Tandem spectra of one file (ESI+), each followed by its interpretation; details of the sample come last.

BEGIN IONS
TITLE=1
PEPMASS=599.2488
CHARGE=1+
599.2482 100 C32H39O11+ (precursor)
581.2377 57 C32H37O10+ (H2O lost)
479.2063 45 C28H31O7+
449.1959 27 C27H29O6+
563.2275 25 C32H35O9+ (2 H2O lost)
503.2059 16 C30H31O7+ (C2H8O4 lost)
433.1852 16 C23H29O8+
355.0819 10 C19H15O7+
439.1030 10 C23H19O9+
545.2168 9 C32H33O8+ (3 H2O lost)
END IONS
Ion C32H39O11+, likely [M+H]+ of C32H38O11; structure open. It comes off at 7.9 min.

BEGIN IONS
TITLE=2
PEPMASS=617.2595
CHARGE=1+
433.1856 100 C23H29O8+
331.1538 43 C19H23O5+
415.1753 36 C23H27O7+
355.1538 25 C21H23O5+
385.1641 23 C22H25O6+
289.1433 22 C17H21O4+
451.1962 20 C23H31O9+
397.1646 19 C23H25O6+
151.0390 15 C8H7O3+
193.0495 13 C10H9O4+
END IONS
Ion C32H41O12+, likely [M+H]+ of C32H40O12; structure open. It comes off at 7.9 min.

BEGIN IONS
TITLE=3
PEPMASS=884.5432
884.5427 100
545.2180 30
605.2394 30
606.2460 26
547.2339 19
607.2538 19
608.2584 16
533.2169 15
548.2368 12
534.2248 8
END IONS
Unassigned. It comes off at 7.9 min.

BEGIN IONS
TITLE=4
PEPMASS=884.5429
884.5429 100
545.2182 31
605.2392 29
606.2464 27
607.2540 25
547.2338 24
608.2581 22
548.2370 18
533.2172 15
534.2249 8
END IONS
No annotation. It comes off at 7.9 min.

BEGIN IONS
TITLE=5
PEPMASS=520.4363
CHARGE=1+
334.3098 100 C22H40NO+
366.3000 44 C22H40NO3+
520.4335 39 C32H58NO4+ (precursor)
72.0451 28 C3H6NO+
81.0704 24 C6H9+
332.2949 24 C22H38NO+
180.1747 23 C12H22N+
334.2734 18 C21H36NO2+
109.1015 17 C8H13+
74.0606 16 C3H8NO+
END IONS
The ion is C32H58NO4+. It comes off at 7.8 min.

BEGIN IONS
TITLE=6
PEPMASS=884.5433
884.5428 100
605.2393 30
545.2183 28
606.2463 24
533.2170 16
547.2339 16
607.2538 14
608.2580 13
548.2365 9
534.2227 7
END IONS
No confident match or formula. It comes off at 8.0 min.

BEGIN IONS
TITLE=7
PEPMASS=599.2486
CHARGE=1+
599.2483 100 C32H39O11+ (precursor)
581.2377 45 C32H37O10+ (H2O lost)
479.2061 40 C28H31O7+
563.2271 23 C32H35O9+ (2 H2O lost)
449.1954 17 C27H29O6+
433.1852 17 C23H29O8+
503.2071 10 C30H31O7+ (C2H8O4 lost)
355.0822 10 C19H15O7+
439.1017 10 C23H19O9+
325.0700 9 C18H13O6+
END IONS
Ion C32H39O11+, likely [M+H]+ of C32H38O11; structure open. It comes off at 7.9 min.

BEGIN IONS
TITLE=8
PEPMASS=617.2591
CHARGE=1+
433.1855 100 C23H29O8+
331.1538 39 C19H23O5+
415.1749 37 C23H27O7+
385.1642 26 C22H25O6+
355.1537 22 C21H23O5+
451.1962 20 C23H31O9+
289.1434 18 C17H21O4+
397.1641 17 C23H25O6+
151.0389 15 C8H7O3+
301.1436 12 C18H21O4+
END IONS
Ion C32H41O12+, likely [M+H]+ of C32H40O12; structure open. It comes off at 7.9 min.

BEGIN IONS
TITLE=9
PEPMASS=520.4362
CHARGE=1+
334.3098 100 C22H40NO+
366.2997 52 C22H40NO3+
520.4354 35 C32H58NO4+ (precursor)
72.0451 35 C3H6NO+
81.0705 33 C6H9+
180.1747 27 C12H22N+
332.2949 25 C22H38NO+
109.1015 21 C8H13+
334.2736 21 C21H36NO2+
95.0859 16 C7H11+
END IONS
The ion is C32H58NO4+. It comes off at 7.9 min.

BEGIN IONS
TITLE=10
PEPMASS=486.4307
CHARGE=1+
486.4305 100 C32H56NO2+ (precursor)
95.0860 22 C7H11+
224.1643 19 C13H22NO2+
69.0706 19 C5H9+
81.0704 18 C6H9+
109.1015 17 C8H13+
362.3049 13 C23H40NO2+
123.1169 12 C9H15+
212.1644 10 C12H22NO2+
137.1324 9 C10H17+
END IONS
The ion is C32H56NO2+. It comes off at 7.9 min.

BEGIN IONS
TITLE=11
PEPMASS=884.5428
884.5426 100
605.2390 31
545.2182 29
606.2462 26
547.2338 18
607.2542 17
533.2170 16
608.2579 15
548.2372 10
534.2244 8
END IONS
Unknown. It comes off at 8.0 min.

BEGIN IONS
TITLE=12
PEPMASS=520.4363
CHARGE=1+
334.3098 100 C22H40NO+
366.2999 41 C22H40NO3+
520.4320 33 C32H58NO4+ (precursor)
81.0705 30 C6H9+
72.0450 28 C3H6NO+
180.1744 22 C12H22N+
332.2950 20 C22H38NO+
334.2736 18 C21H36NO2+
109.1015 15 C8H13+
74.0606 14 C3H8NO+
END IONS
The ion is C32H58NO4+. It comes off at 7.8 min.

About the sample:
Organism: Citrus hystrix
Acquired on: Orbitrap Fusion
Study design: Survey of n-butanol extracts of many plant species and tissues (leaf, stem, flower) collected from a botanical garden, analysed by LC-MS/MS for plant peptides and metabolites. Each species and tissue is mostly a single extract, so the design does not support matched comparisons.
Material: leaf
Setting: botanical garden, adult live plants
Title: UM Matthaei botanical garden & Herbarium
